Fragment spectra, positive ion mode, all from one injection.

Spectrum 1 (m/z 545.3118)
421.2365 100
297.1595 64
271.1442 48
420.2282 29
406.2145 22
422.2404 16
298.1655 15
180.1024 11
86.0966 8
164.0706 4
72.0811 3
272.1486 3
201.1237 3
No confident match or formula. RT = 242 s

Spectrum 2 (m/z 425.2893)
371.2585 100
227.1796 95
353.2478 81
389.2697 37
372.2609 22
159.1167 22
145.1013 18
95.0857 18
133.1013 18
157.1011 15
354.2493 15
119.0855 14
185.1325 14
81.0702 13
Assigned ions: 389.2697 C24H37O4+, 371.2585 C24H35O3+, 353.2478 C24H33O2+, 227.1796 C17H23+. The ion is C24H41O6+. Class: Steroids and steroid derivatives. RT = 250 s

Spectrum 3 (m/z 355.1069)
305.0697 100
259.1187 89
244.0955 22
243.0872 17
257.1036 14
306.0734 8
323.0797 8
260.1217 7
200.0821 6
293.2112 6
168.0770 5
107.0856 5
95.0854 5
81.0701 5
Main product ions: 323.0797 C13H15N4O4S+, 305.0697 C13H13N4O3S+, 259.1187 C13H15N4O2+, 257.1036 C13H13N4O2+, 243.0872 C12H11N4O2+, 200.0821 C11H10N3O+. Likely formula C14H18N4O5S ([M+H]+, ion C14H19N4O5S+). RT = 244 s

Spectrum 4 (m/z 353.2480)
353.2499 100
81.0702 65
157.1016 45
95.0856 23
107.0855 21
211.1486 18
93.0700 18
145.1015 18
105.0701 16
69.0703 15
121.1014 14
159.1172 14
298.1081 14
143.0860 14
Not annotated. RT = 248 s

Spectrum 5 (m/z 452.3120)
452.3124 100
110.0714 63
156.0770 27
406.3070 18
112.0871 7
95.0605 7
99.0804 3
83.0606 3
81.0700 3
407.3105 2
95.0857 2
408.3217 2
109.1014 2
Fragment formulas: 406.3070 C23H40N3O3+, 156.0770 C6H10N3O2+, 112.0871 C5H10N3+, 110.0714 C5H8N3+. Likely formula C24H41N3O5 ([M+H]+, ion C24H42N3O5+). Class: Carboxylic acids and derivatives. RT = 240 s.
Structure candidates for C24H41N3O5 [M+H]+, most likely first: O=C(O)CCCCCCCCCCCCCCCCC(=O)NC(Cc1cnc[nH]1)C(=O)O (in silico): 12%; O=C(CCCCCCCC1OC1CCCCCCCCO)NC(Cc1cnc[nH]1)C(=O)O (in silico): 4%; other: 84%

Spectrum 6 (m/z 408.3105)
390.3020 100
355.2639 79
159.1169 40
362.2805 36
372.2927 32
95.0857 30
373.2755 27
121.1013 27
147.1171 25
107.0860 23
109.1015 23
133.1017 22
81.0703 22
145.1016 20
No confident match or formula. RT = 240 s

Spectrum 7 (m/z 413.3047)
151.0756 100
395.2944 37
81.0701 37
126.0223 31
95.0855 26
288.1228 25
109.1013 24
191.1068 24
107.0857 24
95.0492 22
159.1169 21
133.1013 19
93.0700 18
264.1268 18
Fragments: 395.2944 C27H39O2+, 151.0756 C9H11O2+. The ion is C27H41O3+. RT = 240 s

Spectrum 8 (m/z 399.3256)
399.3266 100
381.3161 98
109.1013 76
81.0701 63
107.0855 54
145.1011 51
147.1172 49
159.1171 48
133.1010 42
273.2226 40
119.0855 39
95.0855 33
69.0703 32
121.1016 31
Main product ions: 381.3161 C27H41O+, 109.1013 C8H13+. The ion is C27H43O2+. Class: Steroids and steroid derivatives. RT = 247 s

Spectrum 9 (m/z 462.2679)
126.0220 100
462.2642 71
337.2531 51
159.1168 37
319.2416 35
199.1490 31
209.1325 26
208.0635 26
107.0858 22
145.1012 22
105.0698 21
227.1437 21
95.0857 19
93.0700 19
Peaks explained: 337.2531 C24H33O+, 126.0220 C2H8NO3S+. Level 3: related to the [M+H-2H2O]+ ion of (((7a,12b)-7,12-dihydroxy-24-oxocholan-24-yl)amino)ethanesulfonic acid, CC(CCC(=O)NCCS(=O)(=O)O)C1CCC2C3C(O)CC4CCCCC4(C)C3CC(O)C12C, with -H2 (-2.0157 Da). 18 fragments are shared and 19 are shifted. That gives C26H40NO4S+. The formula is firmer than the structure. RT = 240 s

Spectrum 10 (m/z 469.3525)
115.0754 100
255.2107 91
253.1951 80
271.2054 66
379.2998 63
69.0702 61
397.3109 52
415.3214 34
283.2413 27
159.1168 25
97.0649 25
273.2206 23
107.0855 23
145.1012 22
Fragment formulas: 397.3109 C27H41O2+, 379.2998 C27H39O+, 255.2107 C19H27+, 253.1951 C19H25+, 115.0754 C6H11O2+, 69.0702 C5H9+. Likely formula C27H48O6 ([M+H]+, ion C27H49O6+). Class: Steroids and steroid derivatives. RT = 249 s

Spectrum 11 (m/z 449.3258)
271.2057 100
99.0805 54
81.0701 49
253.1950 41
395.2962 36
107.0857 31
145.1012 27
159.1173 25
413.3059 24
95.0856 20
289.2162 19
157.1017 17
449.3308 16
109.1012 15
Fragments: 395.2962 C27H39O2+, 271.2057 C19H27O+, 99.0805 C6H11O+, 81.0701 C6H9+. The ion is C27H45O5+. RT = 242 s.
Structure candidates for C27H44O5 [M+H]+, most likely first: CC1CCC2(OC1)OC1CC3C4CC(O)C5CC(O)CCC5(C)C4CCC3(C)C1C2(C)O: 9%; CC1CCC2(OC1)OC1CC3C4CCC5CC(O)CCC5(C)C4CCC3(C)C1(O)C2CO: 6%; other: 85%

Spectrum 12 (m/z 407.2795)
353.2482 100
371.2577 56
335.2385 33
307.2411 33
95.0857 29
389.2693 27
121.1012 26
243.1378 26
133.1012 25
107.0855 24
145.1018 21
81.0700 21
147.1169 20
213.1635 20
Peaks explained: 371.2577 C24H35O3+, 353.2482 C24H33O2+, 335.2385 C24H31O+, 307.2411 C23H31+. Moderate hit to 3-alpha-7-beta-12-keto, CC(CCC(=O)O)C1CCC2C3C(O)CC4CC(O)CCC4(C)C3CC(=O)C12C; C24H38O5 as [M+H]+. The formula is firmer than the structure. Alternative with the same formula: CC(CCC(=O)O)C1CCC2C3C(=O)C(O)C4CC(O)CCC4(C)C3CCC12C. Class: Steroids and steroid derivatives. RT = 243 s
